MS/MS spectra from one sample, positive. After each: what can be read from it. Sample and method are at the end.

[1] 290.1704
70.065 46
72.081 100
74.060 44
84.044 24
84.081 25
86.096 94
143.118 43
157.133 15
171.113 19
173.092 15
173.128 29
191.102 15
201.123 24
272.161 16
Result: C12H24N3O5+; most likely C12H23N3O5 as [M+H]+. No structure assigned. Estimated probability 0.96. Eluted at 0.5 min.
Chance of each structure for C12H23N3O5 [M+H]+: 0.08 Gly-Thr-Ile, CCC(C)C(NC(=O)C(NC(=O)CN)C(C)O)C(=O)O; 0.04 Ser-Ala-Ile, CCC(C)C(NC(=O)C(C)NC(=O)C(N)CO)C(=O)O; 0.04 Gly-Ile-Thr, CCC(C)C(NC(=O)CN)C(=O)NC(C(=O)O)C(C)O; 0.84 something else
Annotated peaks: 70.065 C4H8N+; 72.081 C4H10N+; 74.060 C3H8NO+; 84.044 C4H6NO+; 84.081 C5H10N+; 86.096 C5H12N+; 143.118 C7H15N2O+; 157.133 C8H17N2O+; 171.113 C8H15N2O2+; 173.092 C7H13N2O3+; 173.128 C8H17N2O2+; 191.102 C7H15N2O4+ (C5H9NO lost); 201.123 C9H17N2O3+ (C3H7NO2 lost); 272.161 C12H22N3O4+ (H2O lost)

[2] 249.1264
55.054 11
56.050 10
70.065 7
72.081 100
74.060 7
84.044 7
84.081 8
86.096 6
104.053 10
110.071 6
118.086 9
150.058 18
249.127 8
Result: Level 3: C10H20N2O3S | [M+H]+ | CSCCC(NC(=O)C(N)C(C)C)C(=O)O or isomer. Eluted at 0.6 min.
Annotated peaks: 55.054 C4H7+; 56.050 C3H6N+; 70.065 C4H8N+; 72.081 C4H10N+; 84.044 C4H6NO+; 84.081 C5H10N+; 86.096 C5H12N+; 104.053 C4H10NS+; 150.058 C5H12NO2S+ (C5H9NO lost); 249.127 precursor

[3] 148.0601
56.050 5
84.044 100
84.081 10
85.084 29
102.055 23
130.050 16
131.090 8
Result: Formula C5H9NO4, ion [M+H]+. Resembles glutamic acid (NC(CCC(=O)O)C(=O)O) but not peak for peak; possibly an isomer. Eluted at 0.6 min.
Annotated peaks: 56.050 C3H6N+ (C2H4O4 lost); 84.044 C4H6NO+ (CH2O2 + H2O lost); 102.055 C4H8NO2+ (CH2O2 lost); 130.050 C5H8NO3+ (H2O lost)

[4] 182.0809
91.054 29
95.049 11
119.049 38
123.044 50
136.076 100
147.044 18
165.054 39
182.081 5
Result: Level 2: Tyrosine | C9H11NO3 | [M+H]+ | NC(Cc1ccc(O)cc1)C(=O)O Isomers are not excluded. Belongs to Carboxylic acids and derivatives. Eluted at 0.6 min.
Annotated peaks: 91.054 C7H7+ (C2H5NO3 lost); 95.049 C6H7O+ (C3H5NO2 lost); 119.049 C8H7O+ (CH5NO2 lost); 123.044 C7H7O2+ (C2H5NO lost); 136.076 C8H10NO+ (CH2O2 lost); 147.044 C9H7O2+ (H2O + NH3 lost); 165.054 C9H9O3+ (NH3 lost); 182.081 precursor

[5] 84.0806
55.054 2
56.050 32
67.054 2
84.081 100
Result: The ion is C5H10N+. Estimated probability 1.00. Eluted at 0.6 min.
Annotated peaks: 55.054 C4H7+ (CH3N lost); 56.050 C3H6N+ (C2H4 lost); 67.054 C5H7+ (NH3 lost); 84.081 precursor

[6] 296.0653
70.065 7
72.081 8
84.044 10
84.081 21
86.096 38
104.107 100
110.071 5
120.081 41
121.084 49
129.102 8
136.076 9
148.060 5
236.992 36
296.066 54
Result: Glycero-3-phosphocholine, C[N+](C)(C)CCOP(=O)([O-])OCC(O)CO or a close isomer (C8H20NO6P, [M+K]+). Estimated probability 0.97. Eluted at 0.6 min.
Annotated peaks: 70.065 C4H8N+; 72.081 C4H10N+; 84.044 C4H6NO+; 84.081 C5H10N+; 86.096 C5H12N+; 104.107 C5H14NO+; 120.081 C8H10N+; 136.076 C8H10NO+; 236.992 C5H11KO6P+ (C3H9N lost); 296.066 precursor

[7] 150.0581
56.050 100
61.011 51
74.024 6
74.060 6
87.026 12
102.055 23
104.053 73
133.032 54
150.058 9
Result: [M+H]+ of Methionine (C5H11NO2S); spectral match. CSCCC(N)C(=O)O. (Organic acids and derivatives / Carboxylic acids and derivatives) May be an in-source fragment of scan 2. Eluted at 0.6 min.
Annotated peaks: 56.050 C3H6N+ (C2H6O2S lost); 61.011 C2H5S+ (C3H7NO2 lost); 74.024 C2H4NO2+ (C3H8S lost); 74.060 C3H8NO+ (C2H4OS lost); 87.026 C4H7S+ (CH5NO2 lost); 102.055 C4H8NO2+ (CH4S lost); 104.053 C4H10NS+ (CH2O2 lost); 133.032 C5H9O2S+ (NH3 lost); 150.058 precursor

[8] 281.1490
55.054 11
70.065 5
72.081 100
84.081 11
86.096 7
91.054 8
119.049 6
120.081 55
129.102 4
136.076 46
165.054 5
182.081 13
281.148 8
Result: Level 3: C14H20N2O4 | [M+H]+ | Val-Tyr or isomer | CC(C)C(N)C(=O)NC(Cc1ccc(O)cc1)C(=O)O. Eluted at 0.6 min.
Annotated peaks: 55.054 C4H7+; 72.081 C4H10N+; 91.054 C7H7+; 119.049 C8H7O+; 136.076 C8H10NO+; 165.054 C9H9O3+; 182.081 C9H12NO3+ (C5H9NO lost); 281.148 precursor

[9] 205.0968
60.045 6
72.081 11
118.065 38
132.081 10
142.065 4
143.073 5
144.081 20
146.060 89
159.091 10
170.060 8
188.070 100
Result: C11H12N2O2, seen as [M+H]+. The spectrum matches Tryptophan, NC(Cc1c[nH]c2ccccc12)C(=O)O (MSI level 2). Eluted at 0.6 min.
Annotated peaks: 118.065 C8H8N+ from *c1c[nH]c2ccccc12; 132.081 C9H10N+ from *Cc1c[nH]c2ccccc12; 142.065 C10H8N+ (CH5NO2 lost); 144.081 C10H10N+ (CH3NO2 lost); 146.060 C9H8NO+ (C2H5NO lost); 159.091 C10H11N2+ tryptophan immonium; 170.060 C11H8NO+ (H2O + NH3 lost); 188.070 C11H10NO2+ (NH3 lost)

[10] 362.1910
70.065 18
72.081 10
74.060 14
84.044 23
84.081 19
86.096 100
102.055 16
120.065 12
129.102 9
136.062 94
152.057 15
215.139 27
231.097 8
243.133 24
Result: C15H28N3O7+; most likely C15H27N3O7 as [M+H]+. No structure assigned. Estimated probability 0.90. Eluted at 0.7 min.
Annotated peaks: 70.065 C4H8N+; 72.081 C4H10N+; 74.060 C3H8NO+; 84.044 C4H6NO+; 84.081 C5H10N+; 86.096 C5H12N+; 102.055 C4H8NO2+; 120.065 C4H10NO3+; 129.102 C6H13N2O+; 215.139 C10H19N2O3+; 231.097 C9H15N2O5+; 243.133 C11H19N2O4+

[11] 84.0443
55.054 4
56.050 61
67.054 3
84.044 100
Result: The ion is C4H6NO+. May be an in-source fragment. Estimated probability 0.99. Eluted at 0.7 min.
Annotated peaks: 56.050 C3H6N+ (CO lost); 84.044 precursor

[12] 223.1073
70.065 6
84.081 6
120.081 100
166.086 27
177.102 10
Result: Glycyl-phenylalanine, NCC(=O)NC(Cc1ccccc1)C(=O)O or a close isomer (C11H14N2O3, [M+H]+). Class: Carboxylic acids and derivatives. Estimated probability 0.93. Eluted at 0.7 min.
Chance of each structure for C11H14N2O3 [M+H]+: 0.93 Glycyl-phenylalanine, NCC(=O)NC(Cc1ccccc1)C(=O)O; 0.07 something else
Annotated peaks: 70.065 C4H8N+; 84.081 C5H10N+; 120.081 C8H10N+; 166.086 C9H12NO2+ (C2H3NO lost); 177.102 C10H13N2O+ (CH2O2 lost)

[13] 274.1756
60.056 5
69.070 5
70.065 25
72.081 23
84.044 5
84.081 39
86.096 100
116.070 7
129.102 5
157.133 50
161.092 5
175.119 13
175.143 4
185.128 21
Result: C12H24N3O4+; most likely C12H23N3O4 as [M+H]+. No structure assigned. Class: Polypeptides. Estimated probability 0.99. Eluted at 0.7 min.
Chance of each structure for C12H23N3O4 [M+H]+: 0.15 Ile-Ala-Ala, CCC(C)C(N)C(=O)NC(C)C(=O)NC(C)C(=O)O; 0.11 Leu-Ala-Ala, CC(C)CC(N)C(=O)NC(C)C(=O)NC(C)C(=O)O; 0.74 something else
Annotated peaks: 69.070 C5H9+; 70.065 C4H8N+; 72.081 C4H10N+; 84.044 C4H6NO+; 84.081 C5H10N+; 86.096 C5H12N+; 116.070 C5H10NO2+; 129.102 C6H13N2O+; 157.133 C8H17N2O+; 161.092 C6H13N2O3+; 185.128 C9H17N2O2+ (C3H7NO2 lost)

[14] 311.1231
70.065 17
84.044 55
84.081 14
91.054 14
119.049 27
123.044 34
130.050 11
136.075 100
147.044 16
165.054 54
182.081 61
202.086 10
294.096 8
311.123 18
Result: [M+H]+ of Glutamyltyrosine (C14H18N2O6); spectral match. Oc1ccc(CC(NC(=O)CCC(N)C(=O)O)C(=O)O)cc1. Eluted at 0.7 min.
Annotated peaks: 84.044 C4H6NO+; 91.054 C7H7+ benzyl/tropylium; 119.049 C8H7O+; 123.044 C7H7O2+; 130.050 C5H8NO3+ from *C(=O)CCC(N)C(=O)O; 136.075 C8H10NO+ tyrosine immonium; 147.044 C9H7O2+; 165.054 C9H9O3+ from *C(Cc1ccc(O)cc1)C(=O)O; 182.081 C9H12NO3+ from *NC(Cc1ccc(O)cc1)C(=O)O; 202.086 C12H12NO2+; 294.096 C14H16NO6+ (NH3 lost); 311.123 precursor

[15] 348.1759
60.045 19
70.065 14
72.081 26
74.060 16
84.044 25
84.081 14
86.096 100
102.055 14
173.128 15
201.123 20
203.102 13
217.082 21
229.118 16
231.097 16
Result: C14H26N3O7+; most likely C14H25N3O7 as [M+H]+. No structure assigned. Estimated probability 0.96. Eluted at 0.7 min.
Annotated peaks: 60.045 C2H6NO+; 70.065 C4H8N+; 72.081 C4H10N+; 74.060 C3H8NO+; 84.044 C4H6NO+; 84.081 C5H10N+; 86.096 C5H12N+; 102.055 C4H8NO2+; 173.128 C8H17N2O2+; 201.123 C9H17N2O3+; 203.102 C8H15N2O4+; 217.082 C8H13N2O5+; 229.118 C10H17N2O4+; 231.097 C9H15N2O5+

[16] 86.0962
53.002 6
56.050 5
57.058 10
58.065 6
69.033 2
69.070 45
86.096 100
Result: The ion is C5H12N+. May be an in-source fragment. Estimated probability 1.00. Eluted at 0.7 min.
Annotated peaks: 56.050 C3H6N+ (C2H6 lost); 58.065 C3H8N+ (C2H4 lost); 69.070 C5H9+ (NH3 lost); 86.096 precursor

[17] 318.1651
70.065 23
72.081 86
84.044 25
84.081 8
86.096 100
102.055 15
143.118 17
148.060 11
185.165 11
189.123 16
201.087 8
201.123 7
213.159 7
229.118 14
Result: C13H24N3O6+; most likely C13H23N3O6 as [M+H]+. No structure assigned. Estimated probability 0.97. Eluted at 0.7 min.
Chance of each structure for C13H23N3O6 [M+H]+: 0.09 Ala-Val-Glu, CC(N)C(=O)NC(C(=O)NC(CCC(=O)O)C(=O)O)C(C)C; 0.07 Val-Ala-Glu, CC(NC(=O)C(N)C(C)C)C(=O)NC(CCC(=O)O)C(=O)O; 0.03 Gly-Ile-Glu, CCC(C)C(NC(=O)CN)C(=O)NC(CCC(=O)O)C(=O)O; 0.81 something else
Annotated peaks: 70.065 C4H8N+; 72.081 C4H10N+; 84.044 C4H6NO+; 84.081 C5H10N+; 86.096 C5H12N+; 102.055 C4H8NO2+; 143.118 C7H15N2O+; 148.060 C5H10NO4+; 185.165 C10H21N2O+; 189.123 C8H17N2O3+; 201.087 C8H13N2O4+; 201.123 C9H17N2O3+; 213.159 C11H21N2O2+; 229.118 C10H17N2O4+ (C3H7NO2 lost)

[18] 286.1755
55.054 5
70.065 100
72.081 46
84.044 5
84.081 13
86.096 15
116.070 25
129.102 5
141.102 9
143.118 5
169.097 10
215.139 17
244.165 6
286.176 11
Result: C13H24N3O4+; most likely C13H23N3O4 as [M+H]+. No structure assigned. Estimated probability 1.00. Eluted at 0.7 min.
Chance of each structure for C13H23N3O4 [M+H]+: 0.30 Ala-Val-Pro, CC(N)C(=O)NC(C(=O)N1CCCC1C(=O)O)C(C)C; 0.70 something else
Annotated peaks: 55.054 C4H7+; 70.065 C4H8N+; 72.081 C4H10N+; 84.044 C4H6NO+; 84.081 C5H10N+; 86.096 C5H12N+; 116.070 C5H10NO2+; 129.102 C6H13N2O+; 141.102 C7H13N2O+; 143.118 C7H15N2O+; 169.097 C8H13N2O2+; 215.139 C10H19N2O3+ (C3H5NO lost); 244.165 C11H22N3O3+ (C2H2O lost); 286.176 precursor

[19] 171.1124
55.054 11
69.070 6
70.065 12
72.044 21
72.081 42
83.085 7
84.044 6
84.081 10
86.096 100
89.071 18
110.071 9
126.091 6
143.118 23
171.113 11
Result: The ion is C8H15N2O2+. Estimated probability 1.00. Eluted at 0.8 min.
Annotated peaks: 55.054 C4H7+; 69.070 C5H9+; 70.065 C4H8N+; 72.044 C3H6NO+ (C5H9NO lost); 72.081 C4H10N+ (C4H5NO2 lost); 83.085 C6H11+ (C2H4N2O2 lost); 84.044 C4H6NO+ (C4H9NO lost); 84.081 C5H10N+ (C3H5NO2 lost); 86.096 C5H12N+ (C3H3NO2 lost); 89.071 C3H9N2O+ (C5H6O lost); 126.091 C7H12NO+ (CH3NO lost); 143.118 C7H15N2O+ (CO lost); 171.113 precursor

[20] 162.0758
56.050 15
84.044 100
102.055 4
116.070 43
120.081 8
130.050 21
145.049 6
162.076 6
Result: Neutral formula C6H11NO4 ([M+H]+); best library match Glutamic acid gamma methyl ester, SMILES C(=O)(O)C(N)CCC(=O)OC. A positional isomer or stereoisomer could give the same spectrum. Eluted at 0.8 min.
Annotated peaks: 56.050 C3H6N+; 84.044 C4H6NO+ (C2H6O3 lost); 102.055 C4H8NO2+ from *CCC(N)C(=O)O; 116.070 C5H10NO2+ (CH2O2 lost); 130.050 C5H8NO3+ (CH4O lost); 145.049 C6H9O4+ (NH3 lost); 162.076 precursor

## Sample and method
Source: Mus musculus
Acquired on: Q Exactive
Study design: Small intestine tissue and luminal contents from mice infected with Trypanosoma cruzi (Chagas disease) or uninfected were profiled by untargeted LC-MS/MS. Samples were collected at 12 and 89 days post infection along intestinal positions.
Time: 12 days post infection
Treatment: Trypanosoma cruzi infection
Material: small intestine tissue
Health: Chagas disease
Setting: duodenum
Method: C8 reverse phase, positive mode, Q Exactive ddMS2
Distance from anus: 50 cm
Project: Mice GIMap Small-Intestine Positive
Accession: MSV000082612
